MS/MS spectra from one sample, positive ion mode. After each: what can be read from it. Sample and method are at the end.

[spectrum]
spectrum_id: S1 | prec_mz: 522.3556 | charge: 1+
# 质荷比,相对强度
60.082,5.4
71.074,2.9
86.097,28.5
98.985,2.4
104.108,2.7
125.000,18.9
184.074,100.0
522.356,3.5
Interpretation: Fragments are those of a lysophosphatidylcholine. Mass fits LPC 18:1, C26H52NO7P, as [M+H]+. Collision energy 27.5.
Peak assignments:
522.356 C26H53NO7P+ precursor
184.074 C5H15NO4P+
125.000 C2H6O4P+
86.097 C5H12N+
60.082 C3H10N+

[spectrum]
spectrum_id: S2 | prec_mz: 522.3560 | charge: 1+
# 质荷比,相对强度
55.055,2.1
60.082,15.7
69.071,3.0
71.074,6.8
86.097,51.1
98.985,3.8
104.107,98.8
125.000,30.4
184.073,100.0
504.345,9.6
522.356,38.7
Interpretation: Lipid: LPC 18:1 (C26H52NO7P, [M+H]+). Double-bond position and branching are not determined. Collision energy 27.5.
Peak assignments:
522.356 C26H53NO7P+ precursor
504.345 C26H51NO6P+ (loss of H2O)
184.073 C5H15NO4P+
125.000 C2H6O4P+
104.107 C5H14NO+
86.097 C5H12N+
60.082 C3H10N+

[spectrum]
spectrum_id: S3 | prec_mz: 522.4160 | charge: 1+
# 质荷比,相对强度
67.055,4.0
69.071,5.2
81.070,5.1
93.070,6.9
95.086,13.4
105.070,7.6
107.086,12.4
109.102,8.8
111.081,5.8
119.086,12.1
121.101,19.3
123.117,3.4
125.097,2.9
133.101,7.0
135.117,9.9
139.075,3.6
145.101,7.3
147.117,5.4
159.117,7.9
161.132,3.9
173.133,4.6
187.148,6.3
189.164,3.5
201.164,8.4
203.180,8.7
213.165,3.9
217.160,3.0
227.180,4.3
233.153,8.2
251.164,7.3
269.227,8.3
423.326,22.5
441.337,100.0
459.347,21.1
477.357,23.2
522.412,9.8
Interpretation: Tentative composition C31H56NO5+. (p = 0.83). Collision energy 27.5.
Peak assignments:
522.412 C31H56NO5+ precursor
477.357 C29H49O5+ (loss of C2H7N)
459.347 C29H47O4+ (loss of C2H9NO)
441.337 C29H45O3+ (loss of C2H11NO2)
423.326 C29H43O2+ (loss of C2H13NO3)
269.227 C20H29+
251.164 C15H23O3+
233.153 C15H21O2+
227.180 C17H23+
203.180 C15H23+
201.164 C15H21+
187.148 C14H19+
173.133 C13H17+
159.117 C12H15+
147.117 C11H15+
145.101 C11H13+
135.117 C10H15+
133.101 C10H13+
121.101 C9H13+
119.086 C9H11+
111.081 C7H11O+
109.102 C8H13+
107.086 C8H11+
105.070 C8H9+
95.086 C7H11+
93.070 C7H9+
81.070 C6H9+
69.071 C5H9+
67.055 C5H7+

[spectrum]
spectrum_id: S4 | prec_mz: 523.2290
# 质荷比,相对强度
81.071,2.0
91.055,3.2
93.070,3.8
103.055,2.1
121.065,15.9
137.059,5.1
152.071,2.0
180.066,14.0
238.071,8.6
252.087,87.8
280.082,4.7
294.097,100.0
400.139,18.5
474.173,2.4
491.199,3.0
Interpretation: Not annotated. Collision energy 27.5.

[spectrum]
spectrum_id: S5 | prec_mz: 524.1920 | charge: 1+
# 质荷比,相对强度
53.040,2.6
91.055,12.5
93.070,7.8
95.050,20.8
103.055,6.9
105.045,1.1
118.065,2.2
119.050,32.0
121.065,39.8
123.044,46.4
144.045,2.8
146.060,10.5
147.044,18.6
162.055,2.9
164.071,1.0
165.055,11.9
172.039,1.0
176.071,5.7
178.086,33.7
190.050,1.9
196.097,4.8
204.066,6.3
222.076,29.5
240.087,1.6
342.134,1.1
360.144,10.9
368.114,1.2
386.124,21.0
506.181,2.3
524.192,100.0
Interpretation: The ion is C28H30NO9+. (p = 0.93). Collision energy 27.5.
Peak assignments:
524.192 C28H30NO9+ precursor
506.181 C28H28NO8+ (loss of H2O)
386.124 C20H20NO7+ (loss of C8H10O2)
360.144 C19H22NO6+ (loss of C9H8O3)
222.076 C11H12NO4+
204.066 C11H10NO3+
196.097 C10H14NO3+
190.050 C10H8NO3+
178.086 C10H12NO2+
176.071 C10H10NO2+
165.055 C9H9O3+
162.055 C9H8NO2+
147.044 C9H7O2+
146.060 C9H8NO+
144.045 C9H6NO+
123.044 C7H7O2+
121.065 C8H9O+
119.050 C8H7O+
118.065 C8H8N+
103.055 C8H7+
95.050 C6H7O+
93.070 C7H9+
91.055 C7H7+
53.040 C4H5+

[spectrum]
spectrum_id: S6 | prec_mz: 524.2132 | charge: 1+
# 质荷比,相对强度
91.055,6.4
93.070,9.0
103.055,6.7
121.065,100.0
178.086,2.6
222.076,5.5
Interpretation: Tentative composition C25H34NO11+. (p = 0.74). Collision energy 27.5.
Peak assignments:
222.076 C11H12NO4+
121.065 C8H9O+
103.055 C8H7+
93.070 C7H9+
91.055 C7H7+

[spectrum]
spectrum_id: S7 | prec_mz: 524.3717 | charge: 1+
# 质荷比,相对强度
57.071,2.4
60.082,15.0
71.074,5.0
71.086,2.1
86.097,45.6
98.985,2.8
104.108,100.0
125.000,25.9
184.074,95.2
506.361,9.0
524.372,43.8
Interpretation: Level 3: LPC 18:0 | C26H54NO7P | [M+H]+. Branching and the place of the chain on the backbone are not determined. Collision energy 27.5.
Peak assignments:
524.372 C26H55NO7P+ precursor
506.361 C26H53NO6P+ (loss of H2O)
184.074 C5H15NO4P+
125.000 C2H6O4P+
104.108 C5H14NO+
86.097 C5H12N+
60.082 C3H10N+

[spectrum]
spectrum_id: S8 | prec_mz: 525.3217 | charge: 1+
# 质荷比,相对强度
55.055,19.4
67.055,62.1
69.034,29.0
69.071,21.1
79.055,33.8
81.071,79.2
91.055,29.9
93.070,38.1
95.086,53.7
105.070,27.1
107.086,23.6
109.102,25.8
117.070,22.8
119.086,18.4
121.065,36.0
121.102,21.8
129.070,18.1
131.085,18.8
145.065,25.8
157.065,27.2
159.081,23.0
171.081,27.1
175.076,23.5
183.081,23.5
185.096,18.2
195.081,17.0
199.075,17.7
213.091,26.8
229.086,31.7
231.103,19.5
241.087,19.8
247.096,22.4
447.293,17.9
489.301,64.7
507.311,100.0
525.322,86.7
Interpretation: Tentative composition C32H45O6+. (p = 0.83). Collision energy 27.5.
Peak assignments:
525.322 C32H45O6+ precursor
507.311 C32H43O5+ (loss of H2O)
489.301 C32H41O4+ (loss of 2 H2O)
241.087 C15H13O3+
231.103 C14H15O3+
229.086 C14H13O3+
213.091 C14H13O2+
199.075 C13H11O2+
195.081 C14H11O+
185.096 C13H13O+
183.081 C13H11O+
175.076 C11H11O2+
171.081 C12H11O+
159.081 C11H11O+
157.065 C11H9O+
145.065 C10H9O+
131.085 C10H11+
129.070 C10H9+
121.102 C9H13+
121.065 C8H9O+
119.086 C9H11+
117.070 C9H9+
109.102 C8H13+
107.086 C8H11+
105.070 C8H9+
95.086 C7H11+
93.070 C7H9+
91.055 C7H7+
81.071 C6H9+
79.055 C6H7+
69.071 C5H9+
69.034 C4H5O+
67.055 C5H7+
55.055 C4H7+

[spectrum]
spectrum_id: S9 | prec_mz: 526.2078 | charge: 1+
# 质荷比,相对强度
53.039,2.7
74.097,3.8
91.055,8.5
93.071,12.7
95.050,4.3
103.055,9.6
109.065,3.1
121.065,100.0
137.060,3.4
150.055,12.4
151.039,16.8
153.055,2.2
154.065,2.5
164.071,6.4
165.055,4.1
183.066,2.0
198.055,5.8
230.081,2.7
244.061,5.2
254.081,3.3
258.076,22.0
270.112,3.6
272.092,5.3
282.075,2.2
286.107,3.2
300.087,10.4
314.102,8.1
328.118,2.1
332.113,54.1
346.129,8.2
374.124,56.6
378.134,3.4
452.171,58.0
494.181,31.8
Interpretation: The ion is C28H32NO9+. (p = 0.91). Collision energy 27.5.
Peak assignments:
494.181 C27H28NO8+ (loss of CH4O)
452.171 C25H26NO7+ (loss of C3H6O2)
374.124 C19H20NO7+ (loss of C9H12O2)
346.129 C18H20NO6+ (loss of C10H12O3)
332.113 C17H18NO6+ (loss of C11H14O3)
314.102 C17H16NO5+
300.087 C16H14NO5+
272.092 C15H14NO4+
258.076 C14H12NO4+
244.061 C13H10NO4+
198.055 C12H8NO2+
165.055 C9H9O3+
164.071 C9H10NO2+
151.039 C8H7O3+
150.055 C8H8NO2+
121.065 C8H9O+
103.055 C8H7+
95.050 C6H7O+
93.071 C7H9+
91.055 C7H7+
Candidates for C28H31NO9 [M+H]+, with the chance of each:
0.09 COC(=O)CC(c1cc(OC)c(OC(C)=O)c(OC)c1)c1c(O)cc(C)n(CCc2ccc(O)cc2)c1=O
0.07 COC(=O)COc1c(OC)cccc1C(CC(=O)OC)c1c(O)cc(C)n(CCc2ccc(O)cc2)c1=O
0.84 something else

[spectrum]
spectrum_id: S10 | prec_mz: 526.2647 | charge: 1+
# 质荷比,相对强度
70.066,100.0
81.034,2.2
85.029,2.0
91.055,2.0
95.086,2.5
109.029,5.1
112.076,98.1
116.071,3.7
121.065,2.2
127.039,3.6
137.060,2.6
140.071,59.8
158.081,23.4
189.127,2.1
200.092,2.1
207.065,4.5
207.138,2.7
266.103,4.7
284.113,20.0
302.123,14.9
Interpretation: The ion is C26H40NO10+. (p = 0.94). Collision energy 27.5.
Peak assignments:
302.123 C13H20NO7+
284.113 C13H18NO6+
266.103 C13H16NO5+
207.065 C11H11O4+
158.081 C7H12NO3+
140.071 C7H10NO2+
112.076 C6H10NO+
109.029 C6H5O2+
70.066 C4H8N+

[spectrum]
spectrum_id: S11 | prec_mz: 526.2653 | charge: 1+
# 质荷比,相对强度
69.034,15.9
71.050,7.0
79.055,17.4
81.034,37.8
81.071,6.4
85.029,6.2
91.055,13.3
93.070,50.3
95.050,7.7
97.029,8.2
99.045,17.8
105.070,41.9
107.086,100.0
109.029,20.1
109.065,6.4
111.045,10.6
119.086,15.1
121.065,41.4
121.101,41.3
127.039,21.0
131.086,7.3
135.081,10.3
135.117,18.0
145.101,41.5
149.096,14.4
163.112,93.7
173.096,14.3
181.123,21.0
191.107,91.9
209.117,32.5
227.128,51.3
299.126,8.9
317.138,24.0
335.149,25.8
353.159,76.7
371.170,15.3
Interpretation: Likely formula C26H36O10 ([M+NH4]+, ion C26H40NO10+). (p = 0.97). Collision energy 27.5.
Peak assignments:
371.170 C18H27O8+ (loss of C8H13NO2)
353.159 C18H25O7+ (loss of C8H15NO3)
335.149 C18H23O6+ (loss of C8H17NO4)
317.138 C18H21O5+
227.128 C12H19O4+
209.117 C12H17O3+
191.107 C12H15O2+
181.123 C11H17O2+
173.096 C12H13O+
163.112 C11H15O+
149.096 C10H13O+
145.101 C11H13+
135.117 C10H15+
135.081 C9H11O+
131.086 C10H11+
127.039 C6H7O3+
121.101 C9H13+
121.065 C8H9O+
119.086 C9H11+
111.045 C6H7O2+
109.065 C7H9O+
109.029 C6H5O2+
107.086 C8H11+
105.070 C8H9+
99.045 C5H7O2+
97.029 C5H5O2+
95.050 C6H7O+
93.070 C7H9+
91.055 C7H7+
85.029 C4H5O2+
81.071 C6H9+
81.034 C5H5O+
79.055 C6H7+
71.050 C4H7O+
69.034 C4H5O+

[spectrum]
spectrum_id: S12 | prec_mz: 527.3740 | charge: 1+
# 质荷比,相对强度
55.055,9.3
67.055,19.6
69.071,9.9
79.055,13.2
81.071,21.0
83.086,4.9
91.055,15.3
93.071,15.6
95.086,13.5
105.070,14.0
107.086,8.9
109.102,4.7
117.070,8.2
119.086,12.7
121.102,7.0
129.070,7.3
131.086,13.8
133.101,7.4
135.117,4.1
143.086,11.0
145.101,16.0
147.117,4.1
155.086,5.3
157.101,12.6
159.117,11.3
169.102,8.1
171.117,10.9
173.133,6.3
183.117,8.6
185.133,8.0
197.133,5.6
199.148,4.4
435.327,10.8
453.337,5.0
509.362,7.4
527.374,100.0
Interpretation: The ion is C33H51O5+. (p = 0.97). Collision energy 27.5.
Peak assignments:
527.374 C33H51O5+ precursor
453.337 C30H45O3+ (loss of C3H6O2)
435.327 C30H43O2+ (loss of C3H8O3)
199.148 C15H19+
197.133 C15H17+
185.133 C14H17+
183.117 C14H15+
173.133 C13H17+
171.117 C13H15+
169.102 C13H13+
159.117 C12H15+
157.101 C12H13+
155.086 C12H11+
147.117 C11H15+
145.101 C11H13+
143.086 C11H11+
135.117 C10H15+
133.101 C10H13+
131.086 C10H11+
129.070 C10H9+
121.102 C9H13+
119.086 C9H11+
117.070 C9H9+
109.102 C8H13+
107.086 C8H11+
105.070 C8H9+
95.086 C7H11+
93.071 C7H9+
91.055 C7H7+
83.086 C6H11+
81.071 C6H9+
79.055 C6H7+
69.071 C5H9+
67.055 C5H7+
55.055 C4H7+

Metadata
Source given for the study: Osmanthus fragrans
Acquired on: Q Exactive
Data set: Reference metabolome of Osmanthus fragrans, several tissues, redundant spectra removed
